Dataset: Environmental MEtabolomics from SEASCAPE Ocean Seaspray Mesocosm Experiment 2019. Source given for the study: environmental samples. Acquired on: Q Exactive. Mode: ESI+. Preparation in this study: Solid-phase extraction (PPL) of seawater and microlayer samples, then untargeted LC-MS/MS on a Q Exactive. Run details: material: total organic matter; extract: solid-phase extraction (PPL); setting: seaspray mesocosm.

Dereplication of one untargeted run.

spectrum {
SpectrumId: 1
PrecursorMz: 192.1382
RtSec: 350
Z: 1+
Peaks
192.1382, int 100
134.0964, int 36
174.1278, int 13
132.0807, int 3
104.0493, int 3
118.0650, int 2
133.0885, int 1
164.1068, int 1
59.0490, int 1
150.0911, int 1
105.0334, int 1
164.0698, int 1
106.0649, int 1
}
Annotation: Ion formula C12H18NO+; adduct and structure open. Confidence 1.00.
Assigned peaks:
104.0493 C7H6N+ loss of C5H12O
118.0650 C8H8N+ loss of C4H10O
132.0807 C9H10N+ loss of C3H8O
134.0964 C9H12N+ loss of C3H6O
174.1278 C12H16N+ loss of H2O
192.1382 C12H18NO+ (precursor)
Structure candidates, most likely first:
2,6-dimethyl-4-phenylmorpholine, CC1CN(c2ccccc2)CC(C)O1 as [M+H]+, p=17%
1-[N-(2-hydroxypropyl)anilino]propan-2-ol, CC(O)CN(CC(C)O)c1ccccc1 as [M+H-H2O]+, p=11%
not listed, p=72%

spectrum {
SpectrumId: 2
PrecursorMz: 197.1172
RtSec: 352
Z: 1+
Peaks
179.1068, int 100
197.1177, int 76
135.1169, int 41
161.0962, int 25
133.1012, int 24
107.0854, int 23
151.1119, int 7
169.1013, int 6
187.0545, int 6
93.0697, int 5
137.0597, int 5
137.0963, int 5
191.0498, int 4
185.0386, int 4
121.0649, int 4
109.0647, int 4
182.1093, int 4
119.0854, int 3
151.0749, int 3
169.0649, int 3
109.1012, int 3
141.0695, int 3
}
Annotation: Level 2: Loliolide | C11H16O3 | [M+H]+ | CC1(C)CC(O)CC2(C)OC(=O)C=C12.
Assigned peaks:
93.0697 C7H9+
107.0854 C8H11+ loss of C3H6O3
109.0647 C7H9O+ loss of C4H8O2
109.1012 C8H13+ loss of C3H4O3
119.0854 C9H11+ loss of C2H6O3
121.0649 C8H9O+ loss of C3H8O2
133.1012 C10H13+ loss of CH2O2 + H2O
135.1169 C10H15+ loss of CH2O3
137.0597 C8H9O2+ loss of C3H8O
137.0963 C9H13O+ loss of C2H4O2
151.0749 C9H11O2+ loss of C2H6O
151.1119 C10H15O+ loss of CH2O2
161.0962 C11H13O+ loss of 2 H2O
179.1068 C11H15O2+ loss of H2O
197.1177 C11H17O3+ (precursor)

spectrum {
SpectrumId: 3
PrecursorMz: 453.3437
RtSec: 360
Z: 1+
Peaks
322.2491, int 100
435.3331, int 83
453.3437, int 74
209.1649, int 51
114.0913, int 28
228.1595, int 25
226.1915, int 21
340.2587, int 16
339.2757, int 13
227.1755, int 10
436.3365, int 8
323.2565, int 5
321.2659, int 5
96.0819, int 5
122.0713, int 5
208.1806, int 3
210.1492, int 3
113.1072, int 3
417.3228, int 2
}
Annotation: Ion formula C24H45N4O4+; adduct and structure open. Confidence 0.98.
Assigned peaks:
114.0913 C6H12NO+
122.0713 C6H8N3+
209.1649 C12H21N2O+
226.1915 C12H24N3O+
227.1755 C12H23N2O2+
228.1595 C12H22NO3+
322.2491 C18H32N3O2+
339.2757 C18H35N4O2+
340.2587 C18H34N3O3+
435.3331 C24H43N4O3+ loss of H2O
453.3437 C24H45N4O4+ (precursor)

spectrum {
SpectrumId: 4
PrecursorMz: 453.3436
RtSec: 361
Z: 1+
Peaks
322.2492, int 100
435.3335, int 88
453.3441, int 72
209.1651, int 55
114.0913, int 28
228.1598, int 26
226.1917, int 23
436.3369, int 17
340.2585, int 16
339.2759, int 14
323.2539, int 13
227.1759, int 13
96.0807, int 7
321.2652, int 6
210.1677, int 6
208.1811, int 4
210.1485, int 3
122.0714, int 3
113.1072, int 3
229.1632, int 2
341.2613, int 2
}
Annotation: Ion formula C24H45N4O4+; adduct and structure open. Confidence 0.98.
Assigned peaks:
96.0807 C6H10N+
114.0913 C6H12NO+
208.1811 C12H22N3+
209.1651 C12H21N2O+
226.1917 C12H24N3O+
227.1759 C12H23N2O2+
228.1598 C12H22NO3+
321.2652 C18H33N4O+
322.2492 C18H32N3O2+
339.2759 C18H35N4O2+
340.2585 C18H34N3O3+
435.3335 C24H43N4O3+ loss of H2O
453.3441 C24H45N4O4+ (precursor)

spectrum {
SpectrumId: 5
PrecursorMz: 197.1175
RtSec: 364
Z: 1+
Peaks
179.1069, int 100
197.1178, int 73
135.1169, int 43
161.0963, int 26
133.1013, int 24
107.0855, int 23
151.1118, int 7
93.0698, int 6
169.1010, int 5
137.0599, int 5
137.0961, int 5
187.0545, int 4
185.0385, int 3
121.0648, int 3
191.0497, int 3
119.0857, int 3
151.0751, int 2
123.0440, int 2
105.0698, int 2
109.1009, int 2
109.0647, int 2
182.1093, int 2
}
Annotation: Loliolide, C11H16O3, [M+H]+, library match (level 2). SMILES CC1(C)CC(O)CC2(C)OC(=O)C=C12.
Assigned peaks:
93.0698 C7H9+
105.0698 C8H9+ loss of C3H8O3
107.0855 C8H11+ loss of C3H6O3
109.0647 C7H9O+ loss of C4H8O2
109.1009 C8H13+ loss of C3H4O3
119.0857 C9H11+ loss of C2H6O3
121.0648 C8H9O+ loss of C3H8O2
123.0440 C7H7O2+ loss of C4H10O
133.1013 C10H13+ loss of CH2O2 + H2O
135.1169 C10H15+ loss of CH2O3
137.0599 C8H9O2+ loss of C3H8O
137.0961 C9H13O+ loss of C2H4O2
151.0751 C9H11O2+ loss of C2H6O
151.1118 C10H15O+ loss of CH2O2
161.0963 C11H13O+ loss of 2 H2O
179.1069 C11H15O2+ loss of H2O
197.1178 C11H17O3+ (precursor)

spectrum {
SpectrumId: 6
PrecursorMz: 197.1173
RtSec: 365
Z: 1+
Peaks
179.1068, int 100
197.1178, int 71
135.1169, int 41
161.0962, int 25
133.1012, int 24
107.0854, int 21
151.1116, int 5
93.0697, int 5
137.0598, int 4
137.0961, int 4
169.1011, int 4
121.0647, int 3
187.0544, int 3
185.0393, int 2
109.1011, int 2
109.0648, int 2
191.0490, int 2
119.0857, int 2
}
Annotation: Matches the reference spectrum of Loliolide. Formula C11H16O3, ion [M+H]+, structure CC1(C)CC(O)CC2(C)OC(=O)C=C12. Stereochemistry is not determined.
Assigned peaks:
93.0697 C7H9+
107.0854 C8H11+ loss of C3H6O3
109.0648 C7H9O+ loss of C4H8O2
109.1011 C8H13+ loss of C3H4O3
119.0857 C9H11+ loss of C2H6O3
121.0647 C8H9O+ loss of C3H8O2
133.1012 C10H13+ loss of CH2O2 + H2O
135.1169 C10H15+ loss of CH2O3
137.0598 C8H9O2+ loss of C3H8O
137.0961 C9H13O+ loss of C2H4O2
151.1116 C10H15O+ loss of CH2O2
161.0962 C11H13O+ loss of 2 H2O
179.1068 C11H15O2+ loss of H2O
197.1178 C11H17O3+ (precursor)

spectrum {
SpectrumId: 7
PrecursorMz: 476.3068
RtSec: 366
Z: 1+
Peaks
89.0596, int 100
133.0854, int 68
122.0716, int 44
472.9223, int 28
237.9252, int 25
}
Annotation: [M+NH4]+ of C20H42O11: decaethylene glycol, OCCOCCOCCOCCOCCOCCOCCOCCOCCOCCO. Confidence 0.90.
Assigned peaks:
89.0596 C4H9O2+ (*CCOCCO)
133.0854 C6H13O3+ (*CCOCCOCCO)
Structure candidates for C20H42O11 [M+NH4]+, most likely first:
decaethylene glycol, OCCOCCOCCOCCOCCOCCOCCOCCOCCOCCO, p=90%
COC(COCCOCCOCCOCCOCCOCCOCCOCCO)OC, p=3%
not listed, p=7%

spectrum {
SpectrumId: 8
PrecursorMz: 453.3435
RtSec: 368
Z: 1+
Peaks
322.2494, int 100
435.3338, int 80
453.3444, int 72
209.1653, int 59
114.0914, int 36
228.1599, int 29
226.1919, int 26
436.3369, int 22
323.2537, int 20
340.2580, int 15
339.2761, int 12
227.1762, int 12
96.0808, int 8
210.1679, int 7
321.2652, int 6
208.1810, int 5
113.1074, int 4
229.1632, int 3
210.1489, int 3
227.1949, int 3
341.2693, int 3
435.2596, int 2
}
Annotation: Ion formula C24H45N4O4+; adduct and structure open. Confidence 0.98.
Assigned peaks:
96.0808 C6H10N+
114.0914 C6H12NO+
208.1810 C12H22N3+
209.1653 C12H21N2O+
226.1919 C12H24N3O+
227.1762 C12H23N2O2+
228.1599 C12H22NO3+
321.2652 C18H33N4O+
322.2494 C18H32N3O2+
339.2761 C18H35N4O2+
435.3338 C24H43N4O3+ loss of H2O
453.3444 C24H45N4O4+ (precursor)

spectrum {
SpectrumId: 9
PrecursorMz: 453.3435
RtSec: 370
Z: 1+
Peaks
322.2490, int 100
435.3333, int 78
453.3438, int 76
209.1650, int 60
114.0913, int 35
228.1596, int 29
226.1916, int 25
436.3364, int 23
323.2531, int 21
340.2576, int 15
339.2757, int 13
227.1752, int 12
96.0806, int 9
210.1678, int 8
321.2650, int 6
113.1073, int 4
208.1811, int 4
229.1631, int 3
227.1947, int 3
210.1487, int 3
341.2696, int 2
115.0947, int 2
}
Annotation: Ion formula C24H45N4O4+; adduct and structure open. Confidence 0.98.
Assigned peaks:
96.0806 C6H10N+
114.0913 C6H12NO+
209.1650 C12H21N2O+
226.1916 C12H24N3O+
227.1752 C12H23N2O2+
228.1596 C12H22NO3+
321.2650 C18H33N4O+
322.2490 C18H32N3O2+
339.2757 C18H35N4O2+
435.3333 C24H43N4O3+ loss of H2O
453.3438 C24H45N4O4+ (precursor)

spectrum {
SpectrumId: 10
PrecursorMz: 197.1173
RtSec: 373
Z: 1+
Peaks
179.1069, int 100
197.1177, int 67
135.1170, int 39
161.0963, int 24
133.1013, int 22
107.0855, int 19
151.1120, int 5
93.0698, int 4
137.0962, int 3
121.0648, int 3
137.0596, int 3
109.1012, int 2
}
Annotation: [M+H]+, C11H16O3, CC1(C)CC(O)CC2(C)OC(=O)C=C12, Loliolide [level 2].
Assigned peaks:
93.0698 C7H9+
107.0855 C8H11+ loss of C3H6O3
109.1012 C8H13+ loss of C3H4O3
121.0648 C8H9O+ loss of C3H8O2
133.1013 C10H13+ loss of CH2O2 + H2O
135.1170 C10H15+ loss of CH2O3
137.0596 C8H9O2+ loss of C3H8O
137.0962 C9H13O+ loss of C2H4O2
151.1120 C10H15O+ loss of CH2O2
161.0963 C11H13O+ loss of 2 H2O
179.1069 C11H15O2+ loss of H2O
197.1177 C11H17O3+ (precursor)

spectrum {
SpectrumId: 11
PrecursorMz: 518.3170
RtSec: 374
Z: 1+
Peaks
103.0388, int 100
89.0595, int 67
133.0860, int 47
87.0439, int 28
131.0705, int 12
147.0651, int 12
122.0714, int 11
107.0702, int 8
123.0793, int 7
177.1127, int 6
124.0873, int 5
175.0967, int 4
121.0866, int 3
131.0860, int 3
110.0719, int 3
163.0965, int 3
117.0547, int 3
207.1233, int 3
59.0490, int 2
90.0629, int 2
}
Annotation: C22H48NO12+; most likely C22H44O12 as [M+NH4]+. No structure assigned. Confidence 0.92.
Assigned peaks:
87.0439 C4H7O2+
89.0595 C4H9O2+
103.0388 C4H7O3+
107.0702 C4H11O3+
131.0705 C6H11O3+
133.0860 C6H13O3+
147.0651 C6H11O4+
177.1127 C8H17O4+
Structure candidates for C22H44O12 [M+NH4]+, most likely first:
CCOC(=O)COCCOCCOCCOCCOCCOCCOCCOCCOCCO (in silico), p=20%
COC(=O)CCOCCOCCOCCOCCOCCOCCOCCOCCOCCO, p=3%
not listed, p=77%

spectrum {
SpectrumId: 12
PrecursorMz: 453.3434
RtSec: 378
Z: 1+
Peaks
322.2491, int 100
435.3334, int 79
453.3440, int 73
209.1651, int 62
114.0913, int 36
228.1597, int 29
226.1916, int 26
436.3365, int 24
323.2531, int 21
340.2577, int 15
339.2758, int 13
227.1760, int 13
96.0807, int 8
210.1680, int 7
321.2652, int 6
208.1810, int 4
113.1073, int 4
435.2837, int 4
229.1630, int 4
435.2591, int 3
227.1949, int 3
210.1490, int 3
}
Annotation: Ion formula C24H45N4O4+; adduct and structure open. Confidence 0.98.
Assigned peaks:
96.0807 C6H10N+
113.1073 C6H13N2+
114.0913 C6H12NO+
208.1810 C12H22N3+
209.1651 C12H21N2O+
226.1916 C12H24N3O+
227.1760 C12H23N2O2+
228.1597 C12H22NO3+
321.2652 C18H33N4O+
322.2491 C18H32N3O2+
339.2758 C18H35N4O2+
435.3334 C24H43N4O3+ loss of H2O
453.3440 C24H45N4O4+ (precursor)

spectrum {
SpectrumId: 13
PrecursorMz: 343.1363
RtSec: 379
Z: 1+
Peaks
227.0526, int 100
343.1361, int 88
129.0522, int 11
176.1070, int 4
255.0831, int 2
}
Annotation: C14H24NaO8+; most likely C14H24O8 as [M+Na]+. No structure assigned. Confidence 0.99.
Assigned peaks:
129.0522 C4H10NaO3+
227.0526 C8H12NaO6+
343.1361 C14H24NaO8+ (precursor)

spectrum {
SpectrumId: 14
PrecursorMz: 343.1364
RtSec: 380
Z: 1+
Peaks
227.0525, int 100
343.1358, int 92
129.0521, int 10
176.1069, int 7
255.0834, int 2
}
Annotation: C14H24NaO8+; most likely C14H24O8 as [M+Na]+. No structure assigned. Confidence 0.99.
Assigned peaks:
129.0521 C4H10NaO3+
227.0525 C8H12NaO6+
343.1358 C14H24NaO8+ (precursor)

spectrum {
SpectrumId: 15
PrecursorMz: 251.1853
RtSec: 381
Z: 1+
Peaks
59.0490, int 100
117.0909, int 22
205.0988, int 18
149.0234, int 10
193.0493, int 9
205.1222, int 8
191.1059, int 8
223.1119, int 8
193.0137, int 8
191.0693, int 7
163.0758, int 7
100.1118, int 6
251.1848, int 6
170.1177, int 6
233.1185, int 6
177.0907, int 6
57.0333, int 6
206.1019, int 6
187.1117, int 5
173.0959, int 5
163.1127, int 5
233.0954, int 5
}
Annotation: C12H27O5+; most likely C12H26O5 as [M+H]+. No structure assigned. Confidence 0.94.
Assigned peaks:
57.0333 C3H5O+
59.0490 C3H7O+
117.0909 C6H13O2+
163.1127 C11H15O+ loss of CH12O4
251.1848 C12H27O5+ (precursor)
Structure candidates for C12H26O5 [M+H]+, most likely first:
Tetrapropylene glycol, CC(O)COC(C)COC(C)COC(C)CO, p=48%
CC(O)COCC(C)OC(C)COCC(C)O, p=7%
CC(O)COC(C)COCC(C)OCC(C)O, p=4%
1-[2-[2-(2-hydroxypropoxy)propoxy]propoxy]propan-2-ol, CC(O)COCC(C)OCC(C)OCC(C)O, p=4%
not listed, p=37%

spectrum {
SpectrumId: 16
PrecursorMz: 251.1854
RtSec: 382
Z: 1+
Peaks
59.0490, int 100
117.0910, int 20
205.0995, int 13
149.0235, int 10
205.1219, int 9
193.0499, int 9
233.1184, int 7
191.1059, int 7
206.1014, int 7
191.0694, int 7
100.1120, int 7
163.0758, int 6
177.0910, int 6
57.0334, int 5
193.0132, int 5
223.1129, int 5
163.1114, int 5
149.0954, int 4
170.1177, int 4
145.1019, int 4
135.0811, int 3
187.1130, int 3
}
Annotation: C12H27O5+; most likely C12H26O5 as [M+H]+. No structure assigned. Confidence 0.95.
Assigned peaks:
57.0334 C3H5O+
59.0490 C3H7O+
117.0910 C6H13O2+
149.0954 C10H13O+
163.1114 C11H15O+ loss of CH12O4
Structure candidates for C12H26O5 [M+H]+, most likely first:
Tetrapropylene glycol, CC(O)COC(C)COC(C)COC(C)CO, p=48%
CC(O)COCC(C)OC(C)COCC(C)O, p=7%
CC(O)COC(C)COCC(C)OCC(C)O, p=4%
1-[2-[2-(2-hydroxypropoxy)propoxy]propoxy]propan-2-ol, CC(O)COCC(C)OCC(C)OCC(C)O, p=4%
not listed, p=37%

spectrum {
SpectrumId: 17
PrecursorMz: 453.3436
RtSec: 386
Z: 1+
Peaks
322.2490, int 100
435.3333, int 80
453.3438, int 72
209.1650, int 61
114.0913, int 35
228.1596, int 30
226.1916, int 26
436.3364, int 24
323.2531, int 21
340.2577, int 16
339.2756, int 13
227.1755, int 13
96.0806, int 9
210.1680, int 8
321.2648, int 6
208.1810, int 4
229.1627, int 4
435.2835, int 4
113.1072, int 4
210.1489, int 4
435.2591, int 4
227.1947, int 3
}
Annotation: Ion formula C24H45N4O4+; adduct and structure open. Confidence 0.98.
Assigned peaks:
96.0806 C6H10N+
114.0913 C6H12NO+
208.1810 C12H22N3+
209.1650 C12H21N2O+
226.1916 C12H24N3O+
227.1755 C12H23N2O2+
228.1596 C12H22NO3+
321.2648 C18H33N4O+
322.2490 C18H32N3O2+
339.2756 C18H35N4O2+
435.3333 C24H43N4O3+ loss of H2O
453.3438 C24H45N4O4+ (precursor)

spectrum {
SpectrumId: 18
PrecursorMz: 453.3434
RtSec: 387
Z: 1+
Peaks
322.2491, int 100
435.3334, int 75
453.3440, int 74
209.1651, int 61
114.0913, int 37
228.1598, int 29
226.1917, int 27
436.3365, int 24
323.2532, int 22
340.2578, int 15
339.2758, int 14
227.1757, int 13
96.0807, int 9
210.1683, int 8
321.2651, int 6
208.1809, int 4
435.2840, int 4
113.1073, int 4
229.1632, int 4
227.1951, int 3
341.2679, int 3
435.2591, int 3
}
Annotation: Ion formula C24H45N4O4+; adduct and structure open. Confidence 0.98.
Assigned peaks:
96.0807 C6H10N+
113.1073 C6H13N2+
114.0913 C6H12NO+
208.1809 C12H22N3+
209.1651 C12H21N2O+
226.1917 C12H24N3O+
227.1757 C12H23N2O2+
228.1598 C12H22NO3+
321.2651 C18H33N4O+
322.2491 C18H32N3O2+
339.2758 C18H35N4O2+
435.3334 C24H43N4O3+ loss of H2O
453.3440 C24H45N4O4+ (precursor)

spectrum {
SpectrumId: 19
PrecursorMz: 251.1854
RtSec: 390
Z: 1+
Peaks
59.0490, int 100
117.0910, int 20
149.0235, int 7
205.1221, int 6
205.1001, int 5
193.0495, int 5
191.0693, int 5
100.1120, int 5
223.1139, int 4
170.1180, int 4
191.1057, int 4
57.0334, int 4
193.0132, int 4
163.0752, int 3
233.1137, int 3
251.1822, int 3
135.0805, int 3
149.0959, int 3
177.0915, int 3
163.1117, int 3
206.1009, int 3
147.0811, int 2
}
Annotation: C12H27O5+; most likely C12H26O5 as [M+H]+. No structure assigned. Class: Organooxygen compounds. Confidence 0.96.
Assigned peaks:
59.0490 C3H7O+
117.0910 C6H13O2+
Structure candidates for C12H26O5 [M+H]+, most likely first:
Tetrapropylene glycol, CC(O)COC(C)COC(C)COC(C)CO, p=48%
CC(O)COC(C)COCC(C)OCC(C)O, p=4%
1-[2-[2-(2-hydroxypropoxy)propoxy]propoxy]propan-2-ol, CC(O)COCC(C)OCC(C)OCC(C)O, p=3%
not listed, p=45%

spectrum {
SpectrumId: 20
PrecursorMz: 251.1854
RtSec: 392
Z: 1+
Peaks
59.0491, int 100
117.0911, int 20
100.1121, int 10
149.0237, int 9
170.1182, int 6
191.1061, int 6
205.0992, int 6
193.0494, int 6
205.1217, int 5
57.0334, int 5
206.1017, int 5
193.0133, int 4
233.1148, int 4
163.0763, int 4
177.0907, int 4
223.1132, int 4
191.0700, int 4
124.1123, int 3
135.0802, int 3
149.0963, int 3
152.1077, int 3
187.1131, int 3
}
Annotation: C12H27O5+; most likely C12H26O5 as [M+H]+. No structure assigned. Confidence 0.96.
Assigned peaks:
57.0334 C3H5O+
59.0491 C3H7O+
117.0911 C6H13O2+
Structure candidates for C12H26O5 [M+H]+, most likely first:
Tetrapropylene glycol, CC(O)COC(C)COC(C)COC(C)CO, p=48%
CC(O)COC(C)COCC(C)OCC(C)O, p=4%
not listed, p=48%
